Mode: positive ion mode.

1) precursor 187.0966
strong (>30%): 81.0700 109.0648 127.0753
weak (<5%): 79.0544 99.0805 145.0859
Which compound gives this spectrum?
Ion formula C9H15O4+; adduct and structure open. RT = 5.3 min.
Peak assignments: 127.0753 C7H11O2+ loss of C2H4O2; 109.0648 C7H9O+ loss of C2H6O3; 81.0700 C6H9+ loss of C3H6O4; 79.0544 C6H7+ loss of C3H8O4

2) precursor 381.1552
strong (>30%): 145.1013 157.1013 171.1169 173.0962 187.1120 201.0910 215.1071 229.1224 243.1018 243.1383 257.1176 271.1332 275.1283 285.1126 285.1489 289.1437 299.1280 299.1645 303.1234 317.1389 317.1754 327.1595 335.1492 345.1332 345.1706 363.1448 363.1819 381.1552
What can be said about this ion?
Ion formula C19H25O8+; adduct and structure open. RT = 5.6 min.
Peak assignments: 381.1552 C19H25O8+ (precursor); 363.1448 C19H23O7+ loss of H2O; 345.1332 C19H21O6+ loss of 2 H2O; 335.1492 C18H23O6+ loss of CH2O2; 317.1389 C18H21O5+ loss of CH2O2 + H2O; 303.1234 C17H19O5+ loss of C2H6O3; 299.1280 C18H19O4+ loss of CH6O4; 289.1437 C17H21O4+ loss of C2H4O4; 285.1489 C18H21O3+ loss of CH4O5; 285.1126 C17H17O4+ loss of C2H8O4; 275.1283 C16H19O4+ loss of C3H6O4; 271.1332 C17H19O3+ loss of C2H6O5; 257.1176 C16H17O3+ loss of C3H8O5; 243.1383 C16H19O2+ loss of C3H6O6; 243.1018 C15H15O3+ loss of C4H10O5; 229.1224 C15H17O2+ loss of C4H8O6; 215.1071 C14H15O2+ loss of C5H10O6; 201.0910 C13H13O2+ loss of C6H12O6; 187.1120 C13H15O+ loss of C6H10O7; 173.0962 C12H13O+; 171.1169 C13H15+; 157.1013 C12H13+; 145.1013 C11H13+

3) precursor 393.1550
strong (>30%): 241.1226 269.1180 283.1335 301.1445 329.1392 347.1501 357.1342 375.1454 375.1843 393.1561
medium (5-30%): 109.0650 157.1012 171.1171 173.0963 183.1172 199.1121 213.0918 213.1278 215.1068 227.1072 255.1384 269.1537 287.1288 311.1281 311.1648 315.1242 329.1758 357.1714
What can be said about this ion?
Ion formula C20H25O8+; adduct and structure open. RT = 5.3 min.
Peak assignments: 393.1561 C20H25O8+ (precursor); 375.1454 C20H23O7+ loss of H2O; 357.1342 C20H21O6+ loss of 2 H2O; 347.1501 C19H23O6+ loss of CH2O2; 329.1392 C19H21O5+ loss of CH2O2 + H2O; 311.1281 C19H19O4+ loss of CH6O4; 301.1445 C18H21O4+ loss of C2H4O4; 287.1288 C17H19O4+ loss of C3H6O4; 283.1335 C18H19O3+ loss of C2H6O5; 269.1537 C18H21O2+ loss of C2H4O6; 269.1180 C17H17O3+ loss of C3H8O5; 255.1384 C17H19O2+ loss of C3H6O6; 241.1226 C16H17O2+ loss of C4H8O6; 227.1072 C15H15O2+ loss of C5H10O6; 215.1068 C14H15O2+ loss of C6H10O6; 213.1278 C15H17O+ loss of C5H8O7; 213.0918 C14H13O2+ loss of C6H12O6; 199.1121 C14H15O+ loss of C6H10O7; 183.1172 C14H15+; 173.0963 C12H13O+; 171.1171 C13H15+; 157.1012 C12H13+; 109.0650 C7H9O+

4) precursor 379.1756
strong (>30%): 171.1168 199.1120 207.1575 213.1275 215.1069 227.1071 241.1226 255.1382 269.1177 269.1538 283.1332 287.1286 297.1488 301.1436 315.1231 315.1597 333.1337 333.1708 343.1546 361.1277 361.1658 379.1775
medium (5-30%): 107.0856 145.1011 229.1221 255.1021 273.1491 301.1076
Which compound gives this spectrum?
Likely formula C20H26O7 ([M+H]+, ion C20H27O7+). RT = 5.6 min.
Peak assignments: 379.1775 C20H27O7+ (precursor); 361.1658 C20H25O6+ loss of H2O; 343.1546 C20H23O5+ loss of 2 H2O; 333.1708 C19H25O5+ loss of CH2O2; 333.1337 C18H21O6+ loss of C2H6O; 315.1597 C19H23O4+ loss of CH2O2 + H2O; 315.1231 C18H19O5+ loss of C2H8O2; 301.1436 C18H21O4+ loss of C2H6O3; 301.1076 C17H17O5+ loss of C3H10O2; 297.1488 C19H21O3+ loss of CH6O4; 287.1286 C17H19O4+ loss of C3H8O3; 283.1332 C18H19O3+ loss of C2H8O4; 273.1491 C17H21O3+ loss of C3H6O4; 269.1538 C18H21O2+ loss of C2H6O5; 269.1177 C17H17O3+ loss of C3H10O4; 255.1382 C17H19O2+ loss of C3H8O5; 241.1226 C16H17O2+ loss of C4H10O5; 229.1221 C15H17O2+ loss of C5H10O5; 227.1071 C15H15O2+ loss of C5H12O5; 215.1069 C14H15O2+ loss of C6H12O5; 213.1275 C15H17O+ loss of C5H10O6; 199.1120 C14H15O+ loss of C6H12O6; 171.1168 C13H15+; 145.1011 C11H13+; 107.0856 C8H11+

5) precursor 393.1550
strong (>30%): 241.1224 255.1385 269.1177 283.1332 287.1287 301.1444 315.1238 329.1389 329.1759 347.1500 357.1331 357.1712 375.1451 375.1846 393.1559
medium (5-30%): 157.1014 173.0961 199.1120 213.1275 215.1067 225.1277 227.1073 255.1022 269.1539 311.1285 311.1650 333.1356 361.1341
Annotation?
Ion formula C20H25O8+; adduct and structure open. RT = 5.4 min.
Peak assignments: 393.1559 C20H25O8+ (precursor); 375.1451 C20H23O7+ loss of H2O; 357.1331 C20H21O6+ loss of 2 H2O; 347.1500 C19H23O6+ loss of CH2O2; 329.1389 C19H21O5+ loss of CH2O2 + H2O; 315.1238 C18H19O5+ loss of C2H6O3; 311.1285 C19H19O4+ loss of CH6O4; 301.1444 C18H21O4+ loss of C2H4O4; 287.1287 C17H19O4+ loss of C3H6O4; 283.1332 C18H19O3+ loss of C2H6O5; 269.1539 C18H21O2+ loss of C2H4O6; 269.1177 C17H17O3+ loss of C3H8O5; 255.1385 C17H19O2+ loss of C3H6O6; 255.1022 C16H15O3+ loss of C4H10O5; 241.1224 C16H17O2+ loss of C4H8O6; 227.1073 C15H15O2+ loss of C5H10O6; 225.1277 C16H17O+ loss of C4H8O7; 215.1067 C14H15O2+ loss of C6H10O6; 213.1275 C15H17O+ loss of C5H8O7; 199.1120 C14H15O+ loss of C6H10O7; 173.0961 C12H13O+; 157.1014 C12H13+

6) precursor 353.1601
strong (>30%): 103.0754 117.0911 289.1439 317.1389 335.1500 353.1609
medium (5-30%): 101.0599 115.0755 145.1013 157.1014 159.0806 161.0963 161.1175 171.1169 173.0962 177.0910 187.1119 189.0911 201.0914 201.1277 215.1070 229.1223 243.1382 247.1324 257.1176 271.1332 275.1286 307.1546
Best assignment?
Likely formula C18H24O7 ([M+H]+, ion C18H25O7+). RT = 5.5 min.
Peak assignments: 353.1609 C18H25O7+ (precursor); 335.1500 C18H23O6+ loss of H2O; 317.1389 C18H21O5+ loss of 2 H2O; 307.1546 C17H23O5+ loss of CH2O2; 289.1439 C17H21O4+ loss of CH2O2 + H2O; 275.1286 C16H19O4+ loss of C2H6O3; 271.1332 C17H19O3+ loss of CH6O4; 257.1176 C16H17O3+ loss of C2H8O4; 247.1324 C15H19O3+ loss of C3H6O4; 243.1382 C16H19O2+ loss of C2H6O5; 229.1223 C15H17O2+ loss of C3H8O5; 215.1070 C14H15O2+ loss of C4H10O5; 201.1277 C14H17O+ loss of C4H8O6; 201.0914 C13H13O2+ loss of C5H12O5; 189.0911 C12H13O2+ loss of C6H12O5; 187.1119 C13H15O+ loss of C5H10O6; 177.0910 C11H13O2+ loss of C7H12O5; 173.0962 C12H13O+ loss of C6H12O6; 171.1169 C13H15+ loss of C5H10O7; 161.1175 C8H17O3+ loss of C10H8O4; 161.0963 C11H13O+ loss of C7H12O6; 159.0806 C11H11O+ loss of C7H14O6; 157.1014 C12H13+ loss of C6H12O7; 145.1013 C11H13+; 117.0911 C6H13O2+; 115.0755 C6H11O2+; 103.0754 C5H11O2+; 101.0599 C5H9O2+

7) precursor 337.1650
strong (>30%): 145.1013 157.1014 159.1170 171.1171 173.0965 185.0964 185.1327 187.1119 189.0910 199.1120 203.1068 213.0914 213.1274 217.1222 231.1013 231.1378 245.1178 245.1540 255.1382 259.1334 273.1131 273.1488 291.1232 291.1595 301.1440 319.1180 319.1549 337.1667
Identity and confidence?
Likely formula C18H24O6 ([M+H]+, ion C18H25O6+). RT = 5.6 min.
Peak assignments: 337.1667 C18H25O6+ (precursor); 319.1549 C18H23O5+ loss of H2O; 301.1440 C18H21O4+ loss of 2 H2O; 291.1595 C17H23O4+ loss of CH2O2; 291.1232 C16H19O5+ loss of C2H6O; 273.1488 C17H21O3+ loss of CH2O2 + H2O; 273.1131 C16H17O4+ loss of C2H8O2; 259.1334 C16H19O3+ loss of C2H6O3; 255.1382 C17H19O2+ loss of CH6O4; 245.1540 C16H21O2+ loss of C2H4O4; 245.1178 C15H17O3+ loss of C3H8O3; 231.1378 C15H19O2+ loss of C3H6O4; 231.1013 C14H15O3+ loss of C4H10O3; 217.1222 C14H17O2+ loss of C4H8O4; 213.1274 C15H17O+ loss of C3H8O5; 203.1068 C13H15O2+ loss of C5H10O4; 199.1120 C14H15O+ loss of C4H10O5; 189.0910 C12H13O2+ loss of C6H12O4; 187.1119 C13H15O+ loss of C5H10O5; 185.1327 C14H17+ loss of C4H8O6; 185.0964 C13H13O+ loss of C5H12O5; 173.0965 C12H13O+ loss of C6H12O5; 171.1171 C13H15+ loss of C5H10O6; 159.1170 C12H15+ loss of C6H10O6; 157.1014 C12H13+ loss of C6H12O6; 145.1013 C11H13+ loss of C7H12O6

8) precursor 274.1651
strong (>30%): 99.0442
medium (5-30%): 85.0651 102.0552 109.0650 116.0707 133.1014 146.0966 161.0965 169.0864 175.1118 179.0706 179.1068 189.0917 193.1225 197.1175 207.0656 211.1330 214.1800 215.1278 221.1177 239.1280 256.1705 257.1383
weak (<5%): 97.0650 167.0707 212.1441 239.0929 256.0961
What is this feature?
Ion formula C13H24NO5+; adduct and structure open. RT = 5.2 min.
Peak assignments: 257.1383 C13H21O5+ loss of NH3; 239.1280 C13H19O4+ loss of H2O + NH3; 221.1177 C13H17O3+ loss of 2 H2O + NH3; 215.1278 C11H19O4+ loss of C2H5NO; 211.1330 C12H19O3+ loss of CH5NO2; 197.1175 C11H17O3+ loss of C2H7NO2; 193.1225 C12H17O2+ loss of CH7NO3; 189.0917 C12H13O2+ loss of CH11NO3; 179.1068 C11H15O2+ loss of C2H9NO3; 179.0706 C10H11O3+ loss of C3H13NO2; 175.1118 C12H15O+ loss of CH9NO4; 169.0864 C9H13O3+ loss of C4H11NO2; 161.0965 C11H13O+ loss of C2H11NO4; 133.1014 C10H13+ loss of C3H11NO5; 109.0650 C7H9O+ loss of C6H15NO4; 99.0442 C5H7O2+ loss of C8H17NO3; 97.0650 C6H9O+ loss of C7H15NO4; 85.0651 C5H9O+ loss of C8H15NO4

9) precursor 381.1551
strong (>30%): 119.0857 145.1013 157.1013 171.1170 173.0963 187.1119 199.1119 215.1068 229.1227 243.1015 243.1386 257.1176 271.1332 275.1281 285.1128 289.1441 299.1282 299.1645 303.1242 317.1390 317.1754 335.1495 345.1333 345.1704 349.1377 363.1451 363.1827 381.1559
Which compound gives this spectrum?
Likely formula C19H24O8 ([M+H]+, ion C19H25O8+). RT = 5.3 min.
Peak assignments: 381.1559 C19H25O8+ (precursor); 363.1451 C19H23O7+ loss of H2O; 345.1333 C19H21O6+ loss of 2 H2O; 335.1495 C18H23O6+ loss of CH2O2; 317.1390 C18H21O5+ loss of CH2O2 + H2O; 299.1282 C18H19O4+ loss of CH6O4; 289.1441 C17H21O4+ loss of C2H4O4; 285.1128 C17H17O4+ loss of C2H8O4; 275.1281 C16H19O4+ loss of C3H6O4; 271.1332 C17H19O3+ loss of C2H6O5; 257.1176 C16H17O3+ loss of C3H8O5; 243.1386 C16H19O2+ loss of C3H6O6; 243.1015 C15H15O3+ loss of C4H10O5; 229.1227 C15H17O2+ loss of C4H8O6; 215.1068 C14H15O2+ loss of C5H10O6; 199.1119 C14H15O+ loss of C5H10O7; 187.1119 C13H15O+ loss of C6H10O7; 173.0963 C12H13O+; 171.1170 C13H15+; 157.1013 C12H13+; 145.1013 C11H13+; 119.0857 C9H11+

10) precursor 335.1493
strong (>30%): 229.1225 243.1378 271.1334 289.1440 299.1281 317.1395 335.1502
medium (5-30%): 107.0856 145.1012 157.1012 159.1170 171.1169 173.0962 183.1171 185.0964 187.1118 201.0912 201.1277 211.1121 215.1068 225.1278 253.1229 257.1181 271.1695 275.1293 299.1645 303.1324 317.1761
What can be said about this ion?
Ion formula C18H23O6+; adduct and structure open. RT = 5.6 min.
Peak assignments: 335.1502 C18H23O6+ (precursor); 317.1395 C18H21O5+ loss of H2O; 299.1281 C18H19O4+ loss of 2 H2O; 289.1440 C17H21O4+ loss of CH2O2; 271.1334 C17H19O3+ loss of CH2O2 + H2O; 257.1181 C16H17O3+ loss of C2H6O3; 253.1229 C17H17O2+ loss of CH6O4; 243.1378 C16H19O2+ loss of C2H4O4; 229.1225 C15H17O2+ loss of C3H6O4; 225.1278 C16H17O+ loss of C2H6O5; 215.1068 C14H15O2+ loss of C4H8O4; 211.1121 C15H15O+ loss of C3H8O5; 201.1277 C14H17O+ loss of C4H6O5; 201.0912 C13H13O2+ loss of C5H10O4; 187.1118 C13H15O+ loss of C5H8O5; 185.0964 C13H13O+ loss of C5H10O5; 183.1171 C14H15+ loss of C4H8O6; 173.0962 C12H13O+ loss of C6H10O5; 171.1169 C13H15+ loss of C5H8O6; 159.1170 C12H15+ loss of C6H8O6; 157.1012 C12H13+ loss of C6H10O6; 145.1012 C11H13+ loss of C7H10O6; 107.0856 C8H11+

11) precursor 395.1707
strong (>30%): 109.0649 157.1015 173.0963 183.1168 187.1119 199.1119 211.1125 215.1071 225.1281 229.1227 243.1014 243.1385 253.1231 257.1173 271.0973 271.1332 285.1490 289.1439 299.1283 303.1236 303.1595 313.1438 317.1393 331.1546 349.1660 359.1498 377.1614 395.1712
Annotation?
Likely formula C20H26O8 ([M+H]+, ion C20H27O8+). Class: Prenol lipids. RT = 5.5 min.
Peak assignments: 395.1712 C20H27O8+ (precursor); 359.1498 C20H23O6+ loss of 2 H2O; 349.1660 C19H25O6+ loss of CH2O2; 331.1546 C19H23O5+ loss of CH2O2 + H2O; 317.1393 C18H21O5+ loss of C2H6O3; 313.1438 C19H21O4+ loss of CH6O4; 303.1595 C18H23O4+ loss of C2H4O4; 303.1236 C17H19O5+ loss of C3H8O3; 299.1283 C18H19O4+ loss of C2H8O4; 289.1439 C17H21O4+ loss of C3H6O4; 285.1490 C18H21O3+ loss of C2H6O5; 271.1332 C17H19O3+ loss of C3H8O5; 257.1173 C16H17O3+ loss of C4H10O5; 253.1231 C17H17O2+ loss of C3H10O6; 243.1385 C16H19O2+ loss of C4H8O6; 243.1014 C15H15O3+ loss of C5H12O5; 229.1227 C15H17O2+ loss of C5H10O6; 225.1281 C16H17O+ loss of C4H10O7; 215.1071 C14H15O2+ loss of C6H12O6; 211.1125 C15H15O+ loss of C5H12O7; 199.1119 C14H15O+ loss of C6H12O7; 187.1119 C13H15O+; 183.1168 C14H15+; 173.0963 C12H13O+; 157.1015 C12H13+; 109.0649 C7H9O+

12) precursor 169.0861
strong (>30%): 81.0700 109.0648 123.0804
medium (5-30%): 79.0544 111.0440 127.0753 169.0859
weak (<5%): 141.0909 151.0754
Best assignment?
Ion formula C9H13O3+; adduct and structure open. RT = 5.2 min.
Peak assignments: 169.0859 C9H13O3+ (precursor); 127.0753 C7H11O2+ loss of C2H2O; 123.0804 C8H11O+ loss of CH2O2; 111.0440 C6H7O2+ loss of C3H6O; 109.0648 C7H9O+ loss of C2H4O2; 81.0700 C6H9+ loss of C3H4O3; 79.0544 C6H7+ loss of C3H6O3

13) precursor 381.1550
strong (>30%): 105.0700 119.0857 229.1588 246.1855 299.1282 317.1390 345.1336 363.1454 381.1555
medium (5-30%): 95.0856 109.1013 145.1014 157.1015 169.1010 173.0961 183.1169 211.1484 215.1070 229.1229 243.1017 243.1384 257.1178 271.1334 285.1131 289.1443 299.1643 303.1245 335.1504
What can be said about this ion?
Likely formula C19H24O8 ([M+H]+, ion C19H25O8+). RT = 5.2 min.
Peak assignments: 381.1555 C19H25O8+ (precursor); 345.1336 C19H21O6+ loss of 2 H2O; 317.1390 C18H21O5+ loss of CH2O2 + H2O; 299.1282 C18H19O4+ loss of CH6O4; 289.1443 C17H21O4+ loss of C2H4O4; 285.1131 C17H17O4+ loss of C2H8O4; 271.1334 C17H19O3+ loss of C2H6O5; 257.1178 C16H17O3+ loss of C3H8O5; 243.1384 C16H19O2+ loss of C3H6O6; 243.1017 C15H15O3+ loss of C4H10O5; 229.1588 C16H21O+ loss of C3H4O7; 229.1229 C15H17O2+ loss of C4H8O6; 215.1070 C14H15O2+ loss of C5H10O6; 211.1484 C16H19+ loss of C3H6O8; 183.1169 C14H15+ loss of C5H10O8; 173.0961 C12H13O+; 169.1010 C13H13+; 157.1015 C12H13+; 145.1014 C11H13+; 119.0857 C9H11+; 109.1013 C8H13+; 105.0700 C8H9+; 95.0856 C7H11+

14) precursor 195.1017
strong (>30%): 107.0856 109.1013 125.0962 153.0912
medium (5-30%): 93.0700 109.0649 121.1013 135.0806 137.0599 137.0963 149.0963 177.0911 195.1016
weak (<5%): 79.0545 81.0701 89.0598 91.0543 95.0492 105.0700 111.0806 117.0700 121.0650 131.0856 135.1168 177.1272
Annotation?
Likely formula C11H14O3 ([M+H]+, ion C11H15O3+). RT = 5.5 min.
Peak assignments: 195.1016 C11H15O3+ (precursor); 177.0911 C11H13O2+ loss of H2O; 153.0912 C9H13O2+ loss of C2H2O; 149.0963 C10H13O+ loss of CH2O2; 137.0963 C9H13O+ loss of C2H2O2; 137.0599 C8H9O2+ loss of C3H6O; 135.0806 C9H11O+ loss of C2H4O2; 125.0962 C8H13O+ loss of C3H2O2; 121.1013 C9H13+ loss of C2H2O3; 111.0806 C7H11O+ loss of C4H4O2; 109.1013 C8H13+ loss of C3H2O3; 109.0649 C7H9O+ loss of C4H6O2; 107.0856 C8H11+ loss of C3H4O3; 93.0700 C7H9+ loss of C4H6O3; 91.0543 C7H7+ loss of C4H8O3; 79.0545 C6H7+ loss of C5H8O3

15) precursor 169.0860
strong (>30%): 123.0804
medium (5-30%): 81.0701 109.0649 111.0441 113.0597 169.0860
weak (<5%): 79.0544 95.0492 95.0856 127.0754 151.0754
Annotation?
Ion formula C9H13O3+; adduct and structure open. RT = 5.4 min.
Peak assignments: 169.0860 C9H13O3+ (precursor); 123.0804 C8H11O+ loss of CH2O2; 113.0597 C6H9O2+ loss of C3H4O; 111.0441 C6H7O2+ loss of C3H6O; 109.0649 C7H9O+ loss of C2H4O2; 95.0492 C6H7O+ loss of C3H6O2; 81.0701 C6H9+ loss of C3H4O3

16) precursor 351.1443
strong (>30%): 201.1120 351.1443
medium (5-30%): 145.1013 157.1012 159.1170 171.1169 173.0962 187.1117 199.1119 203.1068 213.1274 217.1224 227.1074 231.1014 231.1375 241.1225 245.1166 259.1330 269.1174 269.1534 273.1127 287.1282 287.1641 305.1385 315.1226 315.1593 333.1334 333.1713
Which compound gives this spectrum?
Ion formula C18H23O7+; adduct and structure open. RT = 5.5 min.
Peak assignments: 351.1443 C18H23O7+ (precursor); 333.1334 C18H21O6+ loss of H2O; 315.1226 C18H19O5+ loss of 2 H2O; 305.1385 C17H21O5+ loss of CH2O2; 287.1282 C17H19O4+ loss of CH2O2 + H2O; 273.1127 C16H17O4+ loss of C2H6O3; 269.1174 C17H17O3+ loss of CH6O4; 259.1330 C16H19O3+ loss of C2H4O4; 245.1166 C15H17O3+ loss of C3H6O4; 241.1225 C16H17O2+ loss of C2H6O5; 231.1375 C15H19O2+ loss of C3H4O5; 231.1014 C14H15O3+ loss of C4H8O4; 227.1074 C15H15O2+ loss of C3H8O5; 217.1224 C14H17O2+ loss of C4H6O5; 213.1274 C15H17O+ loss of C3H6O6; 203.1068 C13H15O2+ loss of C5H8O5; 201.1120 C10H17O4+ loss of C8H6O3; 199.1119 C14H15O+ loss of C4H8O6; 187.1117 C13H15O+ loss of C5H8O6; 173.0962 C12H13O+ loss of C6H10O6; 171.1169 C13H15+ loss of C5H8O7; 159.1170 C12H15+ loss of C6H8O7; 157.1012 C12H13+ loss of C6H10O7; 145.1013 C11H13+

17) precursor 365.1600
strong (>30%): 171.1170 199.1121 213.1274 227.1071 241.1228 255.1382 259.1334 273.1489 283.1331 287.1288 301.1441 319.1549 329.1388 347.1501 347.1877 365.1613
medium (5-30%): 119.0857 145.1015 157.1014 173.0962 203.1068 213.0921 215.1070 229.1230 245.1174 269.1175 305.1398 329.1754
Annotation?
Ion formula C19H25O7+; adduct and structure open. RT = 5.6 min.
Peak assignments: 365.1613 C19H25O7+ (precursor); 347.1501 C19H23O6+ loss of H2O; 329.1388 C19H21O5+ loss of 2 H2O; 319.1549 C18H23O5+ loss of CH2O2; 301.1441 C18H21O4+ loss of CH2O2 + H2O; 287.1288 C17H19O4+ loss of C2H6O3; 283.1331 C18H19O3+ loss of CH6O4; 273.1489 C17H21O3+ loss of C2H4O4; 269.1175 C17H17O3+ loss of C2H8O4; 259.1334 C16H19O3+ loss of C3H6O4; 255.1382 C17H19O2+ loss of C2H6O5; 245.1174 C15H17O3+ loss of C4H8O4; 241.1228 C16H17O2+ loss of C3H8O5; 229.1230 C15H17O2+ loss of C4H8O5; 227.1071 C15H15O2+ loss of C4H10O5; 215.1070 C14H15O2+ loss of C5H10O5; 213.1274 C15H17O+ loss of C4H8O6; 213.0921 C14H13O2+ loss of C5H12O5; 203.1068 C13H15O2+ loss of C6H10O5; 199.1121 C14H15O+ loss of C5H10O6; 173.0962 C12H13O+ loss of C7H12O6; 171.1170 C13H15+ loss of C6H10O7; 157.1014 C12H13+; 145.1015 C11H13+; 119.0857 C9H11+

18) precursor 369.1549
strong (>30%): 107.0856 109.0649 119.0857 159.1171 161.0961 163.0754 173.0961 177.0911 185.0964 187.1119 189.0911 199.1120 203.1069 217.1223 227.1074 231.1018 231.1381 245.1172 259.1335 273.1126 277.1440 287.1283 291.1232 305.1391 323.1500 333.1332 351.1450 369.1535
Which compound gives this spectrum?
Ion formula C18H25O8+; adduct and structure open. RT = 5.4 min.
Peak assignments: 369.1535 C18H25O8+ (precursor); 351.1450 C18H23O7+ loss of H2O; 333.1332 C18H21O6+ loss of 2 H2O; 323.1500 C17H23O6+ loss of CH2O2; 305.1391 C17H21O5+ loss of CH2O2 + H2O; 291.1232 C16H19O5+ loss of C2H6O3; 287.1283 C17H19O4+ loss of CH6O4; 277.1440 C16H21O4+ loss of C2H4O4; 273.1126 C16H17O4+ loss of C2H8O4; 259.1335 C16H19O3+ loss of C2H6O5; 245.1172 C15H17O3+ loss of C3H8O5; 231.1381 C15H19O2+ loss of C3H6O6; 231.1018 C14H15O3+ loss of C4H10O5; 227.1074 C15H15O2+ loss of C3H10O6; 217.1223 C14H17O2+ loss of C4H8O6; 203.1069 C13H15O2+ loss of C5H10O6; 199.1120 C14H15O+ loss of C4H10O7; 189.0911 C12H13O2+ loss of C6H12O6; 187.1119 C13H15O+ loss of C5H10O7; 185.0964 C13H13O+ loss of C5H12O7; 177.0911 C11H13O2+ loss of C7H12O6; 173.0961 C12H13O+ loss of C6H12O7; 163.0754 C10H11O2+; 161.0961 C11H13O+; 159.1171 C12H15+; 119.0857 C9H11+; 109.0649 C7H9O+; 107.0856 C8H11+

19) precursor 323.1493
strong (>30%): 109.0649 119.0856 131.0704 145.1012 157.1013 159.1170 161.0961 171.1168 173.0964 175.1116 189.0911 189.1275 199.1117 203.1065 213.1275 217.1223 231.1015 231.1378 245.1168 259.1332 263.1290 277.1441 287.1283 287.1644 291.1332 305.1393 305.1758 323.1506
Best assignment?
Ion formula C17H23O6+; adduct and structure open. RT = 5.5 min.
Peak assignments: 323.1506 C17H23O6+ (precursor); 305.1393 C17H21O5+ loss of H2O; 287.1283 C17H19O4+ loss of 2 H2O; 277.1441 C16H21O4+ loss of CH2O2; 263.1290 C15H19O4+ loss of C2H4O2; 259.1332 C16H19O3+ loss of CH2O2 + H2O; 245.1168 C15H17O3+ loss of C2H6O3; 231.1378 C15H19O2+ loss of C2H4O4; 231.1015 C14H15O3+ loss of C3H8O3; 217.1223 C14H17O2+ loss of C3H6O4; 213.1275 C15H17O+ loss of C2H6O5; 203.1065 C13H15O2+ loss of C4H8O4; 199.1117 C14H15O+ loss of C3H8O5; 189.1275 C13H17O+ loss of C4H6O5; 189.0911 C12H13O2+ loss of C5H10O4; 175.1116 C12H15O+ loss of C5H8O5; 173.0964 C12H13O+ loss of C5H10O5; 171.1168 C13H15+ loss of C4H8O6; 161.0961 C11H13O+ loss of C6H10O5; 159.1170 C12H15+ loss of C5H8O6; 157.1013 C12H13+ loss of C5H10O6; 145.1012 C11H13+ loss of C6H10O6; 131.0704 C6H11O3+ loss of C11H12O3; 119.0856 C9H11+; 109.0649 C7H9O+

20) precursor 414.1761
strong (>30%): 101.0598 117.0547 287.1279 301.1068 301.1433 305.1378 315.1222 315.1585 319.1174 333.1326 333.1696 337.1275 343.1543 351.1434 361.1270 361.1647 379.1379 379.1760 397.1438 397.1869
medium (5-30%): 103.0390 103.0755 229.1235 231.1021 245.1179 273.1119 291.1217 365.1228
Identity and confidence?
Ion formula C19H28NO9+; adduct and structure open. RT = 5.4 min.
Peak assignments: 365.1228 C18H21O8+ loss of CH7NO; 351.1434 C18H23O7+ loss of CH5NO2; 319.1174 C17H19O6+ loss of C2H9NO3; 315.1222 C18H19O5+ loss of CH9NO4; 305.1378 C17H21O5+ loss of C2H7NO4; 301.1433 C18H21O4+ loss of CH7NO5; 301.1068 C17H17O5+ loss of C2H11NO4; 287.1279 C17H19O4+ loss of C2H9NO5; 273.1119 C16H17O4+ loss of C3H11NO5; 245.1179 C15H17O3+ loss of C4H11NO6; 231.1021 C14H15O3+ loss of C5H13NO6; 229.1235 C15H17O2+ loss of C4H11NO7; 117.0547 C5H9O3+; 103.0755 C5H11O2+; 103.0390 C4H7O3+; 101.0598 C5H9O2+

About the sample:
Source given for the study: environmental samples
Acquired on: Q Exactive
Material: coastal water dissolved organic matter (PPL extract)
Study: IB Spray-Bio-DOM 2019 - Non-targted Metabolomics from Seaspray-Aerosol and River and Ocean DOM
